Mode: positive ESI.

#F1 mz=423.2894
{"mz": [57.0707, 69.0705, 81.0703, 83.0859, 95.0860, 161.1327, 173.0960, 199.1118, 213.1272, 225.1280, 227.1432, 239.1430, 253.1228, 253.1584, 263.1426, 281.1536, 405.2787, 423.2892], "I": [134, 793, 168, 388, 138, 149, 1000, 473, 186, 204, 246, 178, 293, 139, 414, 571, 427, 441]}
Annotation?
The ion is C28H39O3+. Confidence 0.98. Eluted at 328 s.
Fragment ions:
- 57.0707: C4H9+
- 69.0705: C5H9+
- 81.0703: C6H9+
- 83.0859: C6H11+
- 95.0860: C7H11+
- 161.1327: C12H17+
- 173.0960: C12H13O+
- 199.1118: C14H15O+
- 213.1272: C15H17O+
- 225.1280: C16H17O+ (loss of C12H22O2)
- 227.1432: C16H19O+ (loss of C12H20O2)
- 239.1430: C17H19O+ (loss of C11H20O2)
- 253.1228: C17H17O2+ (loss of C11H22O)
- 253.1584: C18H21O+ (loss of C10H18O2)
- 281.1536: C19H21O2+ (loss of C9H18O)
- 405.2787: C28H37O2+ (loss of H2O)
- 423.2892: C28H39O3+ (precursor)

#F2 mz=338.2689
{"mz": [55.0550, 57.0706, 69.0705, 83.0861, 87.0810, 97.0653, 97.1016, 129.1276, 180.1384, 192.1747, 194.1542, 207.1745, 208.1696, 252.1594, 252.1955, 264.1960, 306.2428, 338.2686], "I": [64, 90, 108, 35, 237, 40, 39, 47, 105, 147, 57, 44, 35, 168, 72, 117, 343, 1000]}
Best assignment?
The ion is C20H36NO3+. Confidence 1.00. Eluted at 330 s.
Fragment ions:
- 55.0550: C4H7+
- 57.0706: C4H9+
- 69.0705: C5H9+
- 83.0861: C6H11+
- 87.0810: C5H11O+
- 97.0653: C6H9O+
- 97.1016: C7H13+
- 129.1276: C8H17O+
- 180.1384: C11H18NO+ (loss of C9H18O2)
- 192.1747: C13H22N+ (loss of C7H14O3)
- 194.1542: C12H20NO+ (loss of C8H16O2)
- 207.1745: C14H23O+ (loss of C6H13NO2)
- 208.1696: C13H22NO+ (loss of C7H14O2)
- 252.1594: C14H22NO3+ (loss of C6H14)
- 264.1960: C16H26NO2+ (loss of C4H10O)
- 306.2428: C19H32NO2+ (loss of CH4O)
- 338.2686: C20H36NO3+ (precursor)

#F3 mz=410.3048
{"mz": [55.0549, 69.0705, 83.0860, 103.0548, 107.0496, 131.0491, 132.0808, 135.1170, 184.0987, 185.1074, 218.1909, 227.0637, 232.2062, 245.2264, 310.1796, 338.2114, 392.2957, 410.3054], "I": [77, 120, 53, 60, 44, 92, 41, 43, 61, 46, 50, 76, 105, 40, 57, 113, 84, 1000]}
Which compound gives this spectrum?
Best ion formula, uncertain: C27H40NO2+. Confidence 0.82. Eluted at 331 s.
Fragment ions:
- 55.0549: C4H7+
- 69.0705: C5H9+
- 83.0860: C6H11+
- 103.0548: C8H7+
- 107.0496: C7H7O+
- 131.0491: C9H7O+
- 132.0808: C9H10N+
- 135.1170: C10H15+
- 218.1909: C15H24N+ (loss of C12H16O2)
- 232.2062: C16H26N+ (loss of C11H14O2)
- 245.2264: C18H29+ (loss of C9H11NO2)
- 338.2114: C22H28NO2+ (loss of C5H12)
- 392.2957: C27H38NO+ (loss of H2O)
- 410.3054: C27H40NO2+ (precursor)

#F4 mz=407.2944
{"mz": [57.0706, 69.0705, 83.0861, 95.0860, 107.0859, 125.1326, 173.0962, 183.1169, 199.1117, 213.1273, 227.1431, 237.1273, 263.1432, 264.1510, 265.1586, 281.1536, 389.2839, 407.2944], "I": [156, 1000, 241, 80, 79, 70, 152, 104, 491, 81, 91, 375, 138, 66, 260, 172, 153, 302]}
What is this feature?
The ion is C28H39O2+. Confidence 0.97. Eluted at 331 s.
Fragment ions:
- 57.0706: C4H9+
- 69.0705: C5H9+
- 83.0861: C6H11+
- 95.0860: C7H11+
- 107.0859: C8H11+
- 125.1326: C9H17+
- 173.0962: C12H13O+
- 183.1169: C14H15+
- 199.1117: C14H15O+
- 213.1273: C15H17O+ (loss of C13H22O)
- 227.1431: C16H19O+ (loss of C12H20O)
- 237.1273: C17H17O+ (loss of C11H22O)
- 263.1432: C19H19O+ (loss of C9H20O)
- 265.1586: C19H21O+ (loss of C9H18O)
- 281.1536: C19H21O2+ (loss of C9H18)
- 389.2839: C28H37O+ (loss of H2O)
- 407.2944: C28H39O2+ (precursor)

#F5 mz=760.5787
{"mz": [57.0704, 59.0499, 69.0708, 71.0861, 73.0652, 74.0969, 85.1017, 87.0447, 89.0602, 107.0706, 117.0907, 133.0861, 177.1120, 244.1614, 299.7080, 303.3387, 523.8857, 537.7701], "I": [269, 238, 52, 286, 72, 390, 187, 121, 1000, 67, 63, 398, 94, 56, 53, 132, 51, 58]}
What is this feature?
The ion is C38H82NO13+. Class: Organooxygen compounds. Confidence 0.96. Eluted at 331 s.
Fragment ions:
- 57.0704: C4H9+
- 59.0499: C3H7O+
- 69.0708: C5H9+
- 71.0861: C5H11+
- 73.0652: C4H9O+
- 85.1017: C6H13+
- 87.0447: C4H7O2+
- 89.0602: C4H9O2+
- 107.0706: C4H11O3+
- 117.0907: C6H13O2+
- 133.0861: C6H13O3+
- 177.1120: C8H17O4+

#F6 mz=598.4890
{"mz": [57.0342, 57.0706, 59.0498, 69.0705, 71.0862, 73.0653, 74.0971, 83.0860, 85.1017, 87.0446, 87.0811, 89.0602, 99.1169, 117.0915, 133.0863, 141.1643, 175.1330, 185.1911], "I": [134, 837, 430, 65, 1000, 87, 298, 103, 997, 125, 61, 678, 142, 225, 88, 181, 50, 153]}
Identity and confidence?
The ion is C31H68NO9+. Class: Organooxygen compounds. Confidence 0.91. Eluted at 332 s.
Fragment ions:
- 57.0342: C3H5O+
- 57.0706: C4H9+
- 59.0498: C3H7O+
- 69.0705: C5H9+
- 71.0862: C5H11+
- 73.0653: C4H9O+
- 83.0860: C6H11+
- 85.1017: C6H13+
- 87.0446: C4H7O2+
- 87.0811: C5H11O+
- 99.1169: C7H15+
- 117.0915: C6H13O2+
- 141.1643: C10H21+
- 175.1330: C9H19O3+
- 185.1911: C12H25O+

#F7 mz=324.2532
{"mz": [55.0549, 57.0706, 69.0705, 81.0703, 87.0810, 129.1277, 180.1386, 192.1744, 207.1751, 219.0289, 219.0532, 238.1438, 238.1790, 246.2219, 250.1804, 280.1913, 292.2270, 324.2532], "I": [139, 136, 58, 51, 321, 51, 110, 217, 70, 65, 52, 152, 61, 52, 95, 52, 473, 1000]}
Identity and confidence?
The ion is C19H34NO3+. Confidence 1.00. Eluted at 333 s.
Fragment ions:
- 55.0549: C4H7+
- 57.0706: C4H9+
- 69.0705: C5H9+
- 81.0703: C6H9+
- 87.0810: C5H11O+
- 129.1277: C8H17O+ (loss of C11H17NO2)
- 180.1386: C11H18NO+ (loss of C8H16O2)
- 192.1744: C13H22N+ (loss of C6H12O3)
- 207.1751: C14H23O+ (loss of C5H11NO2)
- 238.1438: C13H20NO3+ (loss of C6H14)
- 246.2219: C17H28N+ (loss of C2H6O3)
- 250.1804: C15H24NO2+ (loss of C4H10O)
- 280.1913: C16H26NO3+ (loss of C3H8)
- 292.2270: C18H30NO2+ (loss of CH4O)
- 324.2532: C19H34NO3+ (precursor)

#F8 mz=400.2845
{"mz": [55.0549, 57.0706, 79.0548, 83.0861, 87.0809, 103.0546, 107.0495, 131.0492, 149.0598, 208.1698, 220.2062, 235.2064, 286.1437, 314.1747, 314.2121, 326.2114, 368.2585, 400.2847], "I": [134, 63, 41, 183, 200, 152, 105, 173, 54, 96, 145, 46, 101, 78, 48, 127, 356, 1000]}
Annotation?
Ion C25H38NO3+, likely [M+H]+ of C25H37NO3; structure open. Confidence 0.91. Eluted at 335 s.
Fragment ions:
- 55.0549: C4H7+
- 57.0706: C4H9+
- 79.0548: C6H7+
- 83.0861: C6H11+
- 87.0809: C5H11O+
- 103.0546: C8H7+
- 107.0495: C7H7O+
- 131.0492: C9H7O+
- 149.0598: C9H9O2+
- 208.1698: C13H22NO+ (loss of C12H16O2)
- 220.2062: C15H26N+ (loss of C10H12O3)
- 235.2064: C16H27O+ (loss of C9H11NO2)
- 286.1437: C17H20NO3+ (loss of C8H18)
- 314.2121: C20H28NO2+ (loss of C5H10O)
- 326.2114: C21H28NO2+ (loss of C4H10O)
- 368.2585: C24H34NO2+ (loss of CH4O)
- 400.2847: C25H38NO3+ (precursor)

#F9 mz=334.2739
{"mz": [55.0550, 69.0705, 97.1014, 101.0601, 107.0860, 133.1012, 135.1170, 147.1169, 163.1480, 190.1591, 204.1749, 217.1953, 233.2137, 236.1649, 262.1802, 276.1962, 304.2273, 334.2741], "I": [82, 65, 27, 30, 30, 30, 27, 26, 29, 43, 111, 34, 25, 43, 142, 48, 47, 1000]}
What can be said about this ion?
The ion is C21H36NO2+. Confidence 0.98. Eluted at 337 s.
Fragment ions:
- 55.0550: C4H7+
- 69.0705: C5H9+
- 97.1014: C7H13+
- 101.0601: C5H9O2+
- 107.0860: C8H11+
- 133.1012: C10H13+
- 135.1170: C10H15+ (loss of C11H21NO2)
- 147.1169: C11H15+ (loss of C10H21NO2)
- 163.1480: C12H19+ (loss of C9H17NO2)
- 190.1591: C13H20N+ (loss of C8H16O2)
- 204.1749: C14H22N+ (loss of C7H14O2)
- 217.1953: C16H25+ (loss of C5H11NO2)
- 233.2137: C16H27N+•
- 236.1649: C14H22NO2+ (loss of C7H14)
- 262.1802: C16H24NO2+ (loss of C5H12)
- 276.1962: C17H26NO2+ (loss of C4H10)
- 304.2273: C19H30NO2+ (loss of C2H6)
- 334.2741: C21H36NO2+ (precursor)

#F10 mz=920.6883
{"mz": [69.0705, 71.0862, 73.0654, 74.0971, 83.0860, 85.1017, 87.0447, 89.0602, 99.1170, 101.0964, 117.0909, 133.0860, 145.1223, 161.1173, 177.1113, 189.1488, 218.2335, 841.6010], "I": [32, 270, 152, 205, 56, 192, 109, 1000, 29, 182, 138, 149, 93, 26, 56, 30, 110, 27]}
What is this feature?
The ion is C46H98NO16+. Confidence 0.92. Eluted at 337 s.
Fragment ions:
- 71.0862: C5H11+
- 73.0654: C4H9O+
- 83.0860: C6H11+
- 85.1017: C6H13+
- 87.0447: C4H7O2+
- 89.0602: C4H9O2+
- 101.0964: C6H13O+
- 117.0909: C6H13O2+
- 133.0860: C6H13O3+
- 145.1223: C8H17O2+

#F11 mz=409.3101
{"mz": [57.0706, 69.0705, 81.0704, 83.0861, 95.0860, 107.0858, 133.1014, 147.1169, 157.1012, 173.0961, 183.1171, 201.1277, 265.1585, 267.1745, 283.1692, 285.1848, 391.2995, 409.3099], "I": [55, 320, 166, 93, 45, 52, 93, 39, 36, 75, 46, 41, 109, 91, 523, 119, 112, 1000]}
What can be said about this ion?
The ion is C28H41O2+. Confidence 1.00. Eluted at 337 s.
Fragment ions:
- 57.0706: C4H9+
- 69.0705: C5H9+
- 81.0704: C6H9+
- 83.0861: C6H11+
- 95.0860: C7H11+
- 107.0858: C8H11+
- 133.1014: C10H13+
- 147.1169: C11H15+
- 157.1012: C12H13+
- 173.0961: C12H13O+
- 183.1171: C14H15+
- 201.1277: C14H17O+
- 265.1585: C19H21O+ (loss of C9H20O)
- 267.1745: C19H23O+ (loss of C9H18O)
- 283.1692: C19H23O2+ (loss of C9H18)
- 285.1848: C19H25O2+ (loss of C9H16)
- 391.2995: C28H39O+ (loss of H2O)
- 409.3099: C28H41O2+ (precursor)

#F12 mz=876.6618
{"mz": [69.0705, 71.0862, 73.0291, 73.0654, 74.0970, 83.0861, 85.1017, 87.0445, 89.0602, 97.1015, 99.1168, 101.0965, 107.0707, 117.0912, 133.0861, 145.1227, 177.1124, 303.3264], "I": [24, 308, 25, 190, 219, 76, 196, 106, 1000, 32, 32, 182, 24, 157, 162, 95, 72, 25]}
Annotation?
The ion is C44H94NO15+. Class: Organooxygen compounds. Confidence 0.92. Eluted at 338 s.
Fragment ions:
- 71.0862: C5H11+
- 73.0654: C4H9O+
- 83.0861: C6H11+
- 85.1017: C6H13+
- 87.0445: C4H7O2+
- 89.0602: C4H9O2+
- 101.0965: C6H13O+
- 117.0912: C6H13O2+
- 133.0861: C6H13O3+
- 145.1227: C8H17O2+
- 177.1124: C8H17O4+

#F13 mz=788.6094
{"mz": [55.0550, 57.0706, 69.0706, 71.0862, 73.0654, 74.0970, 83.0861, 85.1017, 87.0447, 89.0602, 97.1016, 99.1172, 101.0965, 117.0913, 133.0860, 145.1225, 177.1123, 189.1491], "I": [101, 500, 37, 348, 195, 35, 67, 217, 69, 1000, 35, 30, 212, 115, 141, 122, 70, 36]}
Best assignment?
Ion C40H86NO13+, likely [M+NH4]+ of C40H82O13; structure open. Class: Organooxygen compounds. Confidence 0.96. Eluted at 340 s.
Candidates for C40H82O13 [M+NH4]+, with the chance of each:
- CCCCCCCCCCCCCCCCOCCOCCOCCOCCOCCOCCOCCOCCOCCOCCOCCOCCO (30%)
- something else (70%)
Fragment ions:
- 55.0550: C4H7+
- 57.0706: C4H9+
- 71.0862: C5H11+
- 73.0654: C4H9O+
- 83.0861: C6H11+
- 85.1017: C6H13+
- 87.0447: C4H7O2+
- 89.0602: C4H9O2+
- 101.0965: C6H13O+
- 117.0913: C6H13O2+
- 133.0860: C6H13O3+
- 145.1225: C8H17O2+
- 177.1123: C8H17O4+

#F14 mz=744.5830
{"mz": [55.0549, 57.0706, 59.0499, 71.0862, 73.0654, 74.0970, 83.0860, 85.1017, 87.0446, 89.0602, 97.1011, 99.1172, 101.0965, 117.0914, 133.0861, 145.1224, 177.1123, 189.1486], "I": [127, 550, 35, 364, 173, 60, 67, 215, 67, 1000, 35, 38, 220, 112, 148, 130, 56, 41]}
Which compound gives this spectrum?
Ion C38H82NO12+, likely [M+NH4]+ of C38H78O12; structure open. Confidence 0.98. Eluted at 341 s.
Candidates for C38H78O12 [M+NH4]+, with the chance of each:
- CCCCCCCCCCCCOCCOCCOCCOCCOCCOCCOCCOCCOCCOCCOCCOCCCC (48%)
- CCCCCCCCCCCCCCCCOCCOCCOCCOCCOCCOCCOCCOCCOCCOCCOCCO (14%)
- something else (38%)
Fragment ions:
- 55.0549: C4H7+
- 57.0706: C4H9+
- 71.0862: C5H11+
- 73.0654: C4H9O+
- 83.0860: C6H11+
- 85.1017: C6H13+
- 87.0446: C4H7O2+
- 89.0602: C4H9O2+
- 101.0965: C6H13O+
- 117.0914: C6H13O2+
- 133.0861: C6H13O3+
- 145.1224: C8H17O2+
- 177.1123: C8H17O4+
- 189.1486: C10H21O3+

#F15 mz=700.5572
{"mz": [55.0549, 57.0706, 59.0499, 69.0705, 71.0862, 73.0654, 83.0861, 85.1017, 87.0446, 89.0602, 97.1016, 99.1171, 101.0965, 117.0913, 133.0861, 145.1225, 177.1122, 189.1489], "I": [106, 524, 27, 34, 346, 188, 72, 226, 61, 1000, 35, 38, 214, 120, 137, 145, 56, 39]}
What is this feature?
Ion C36H78NO11+, likely [M+NH4]+ of C36H74O11; structure open. Class: Organooxygen compounds. Confidence 0.97. Eluted at 342 s.
Candidates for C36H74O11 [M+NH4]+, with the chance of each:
- CCCCCCCCCCCCCCCCOCCOCCOCCOCCOCCOCCOCCOCCOCCOCCO (51%)
- something else (49%)
Fragment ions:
- 55.0549: C4H7+
- 57.0706: C4H9+
- 71.0862: C5H11+
- 73.0654: C4H9O+
- 83.0861: C6H11+
- 85.1017: C6H13+
- 87.0446: C4H7O2+
- 89.0602: C4H9O2+
- 101.0965: C6H13O+
- 117.0913: C6H13O2+
- 133.0861: C6H13O3+
- 145.1225: C8H17O2+
- 177.1122: C8H17O4+

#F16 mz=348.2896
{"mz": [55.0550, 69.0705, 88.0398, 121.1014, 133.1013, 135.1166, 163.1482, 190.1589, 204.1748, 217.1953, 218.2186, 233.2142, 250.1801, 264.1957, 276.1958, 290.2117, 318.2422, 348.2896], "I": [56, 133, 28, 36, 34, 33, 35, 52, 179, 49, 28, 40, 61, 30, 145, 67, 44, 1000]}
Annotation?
The ion is C22H38NO2+. Confidence 0.99. Eluted at 342 s.
Fragment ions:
- 55.0550: C4H7+
- 69.0705: C5H9+
- 88.0398: C3H6NO2+
- 121.1014: C9H13+
- 133.1013: C10H13+
- 135.1166: C10H15+
- 163.1482: C12H19+ (loss of C10H19NO2)
- 190.1589: C13H20N+ (loss of C9H18O2)
- 204.1748: C14H22N+ (loss of C8H16O2)
- 217.1953: C16H25+ (loss of C6H13NO2)
- 233.2142: C16H27N+•
- 250.1801: C15H24NO2+ (loss of C7H14)
- 264.1957: C16H26NO2+ (loss of C6H12)
- 276.1958: C17H26NO2+ (loss of C5H12)
- 290.2117: C18H28NO2+ (loss of C4H10)
- 348.2896: C22H38NO2+ (precursor)

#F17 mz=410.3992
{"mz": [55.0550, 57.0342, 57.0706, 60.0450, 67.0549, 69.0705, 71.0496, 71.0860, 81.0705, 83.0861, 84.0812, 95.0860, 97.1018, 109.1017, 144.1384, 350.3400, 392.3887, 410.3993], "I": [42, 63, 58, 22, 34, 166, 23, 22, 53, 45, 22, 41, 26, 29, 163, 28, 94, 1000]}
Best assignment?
Ion C26H52NO2+, likely [M+H]+ of C26H51NO2; structure open. Confidence 0.85. Eluted at 342 s.
Fragment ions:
- 55.0550: C4H7+
- 57.0342: C3H5O+
- 57.0706: C4H9+
- 60.0450: C2H6NO+
- 67.0549: C5H7+
- 69.0705: C5H9+
- 71.0496: C4H7O+
- 71.0860: C5H11+
- 81.0705: C6H9+
- 83.0861: C6H11+
- 84.0812: C5H10N+
- 95.0860: C7H11+
- 97.1018: C7H13+
- 109.1017: C8H13+
- 144.1384: C8H18NO+
- 392.3887: C26H50NO+ (loss of H2O)
- 410.3993: C26H52NO2+ (precursor)

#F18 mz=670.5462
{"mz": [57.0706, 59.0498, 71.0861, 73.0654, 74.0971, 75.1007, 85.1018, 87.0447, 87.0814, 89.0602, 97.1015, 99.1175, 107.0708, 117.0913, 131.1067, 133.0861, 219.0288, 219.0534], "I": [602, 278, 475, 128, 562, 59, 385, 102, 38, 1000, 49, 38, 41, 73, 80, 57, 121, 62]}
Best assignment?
The ion is C35H76NO10+. Confidence 0.97. Eluted at 342 s.
Fragment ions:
- 57.0706: C4H9+
- 59.0498: C3H7O+
- 71.0861: C5H11+
- 73.0654: C4H9O+
- 85.1018: C6H13+
- 87.0447: C4H7O2+
- 97.1015: C7H13+
- 107.0708: C4H11O3+
- 117.0913: C6H13O2+
- 131.1067: C7H15O2+

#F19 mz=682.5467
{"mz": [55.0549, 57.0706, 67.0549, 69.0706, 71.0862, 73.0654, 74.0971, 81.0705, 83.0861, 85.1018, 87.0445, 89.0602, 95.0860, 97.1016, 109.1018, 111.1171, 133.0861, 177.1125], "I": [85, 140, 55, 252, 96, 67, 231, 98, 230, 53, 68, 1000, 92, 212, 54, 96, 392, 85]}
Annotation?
The ion is C36H76NO10+. Class: Organooxygen compounds. Confidence 0.91. Eluted at 348 s.
Fragment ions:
- 55.0549: C4H7+
- 57.0706: C4H9+
- 67.0549: C5H7+
- 69.0706: C5H9+
- 71.0862: C5H11+
- 73.0654: C4H9O+
- 81.0705: C6H9+
- 83.0861: C6H11+
- 85.1018: C6H13+
- 87.0445: C4H7O2+
- 95.0860: C7H11+
- 97.1016: C7H13+
- 109.1018: C8H13+
- 111.1171: C8H15+

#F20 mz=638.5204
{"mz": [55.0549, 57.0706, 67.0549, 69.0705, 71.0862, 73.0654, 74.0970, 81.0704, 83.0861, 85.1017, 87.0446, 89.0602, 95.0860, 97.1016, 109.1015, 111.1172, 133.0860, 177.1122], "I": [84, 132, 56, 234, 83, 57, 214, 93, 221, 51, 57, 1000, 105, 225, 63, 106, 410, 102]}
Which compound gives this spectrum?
The ion is C34H72NO9+. Confidence 0.98. Eluted at 348 s.
Fragment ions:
- 55.0549: C4H7+
- 57.0706: C4H9+
- 67.0549: C5H7+
- 69.0705: C5H9+
- 71.0862: C5H11+
- 73.0654: C4H9O+
- 81.0704: C6H9+
- 83.0861: C6H11+
- 85.1017: C6H13+
- 87.0446: C4H7O2+
- 95.0860: C7H11+
- 97.1016: C7H13+
- 109.1015: C8H13+
- 111.1172: C8H15+

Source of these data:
Study organism: Staphylococcus
MS platform: Q Exactive HF
Preparation in this study: Butanol extraction of culture supernatant; LC-MS/MS on Q Exactive HF.
Study: Staphylococcus epidermidis antimicrobial peptides and heterologous BGC knockout
MassIVE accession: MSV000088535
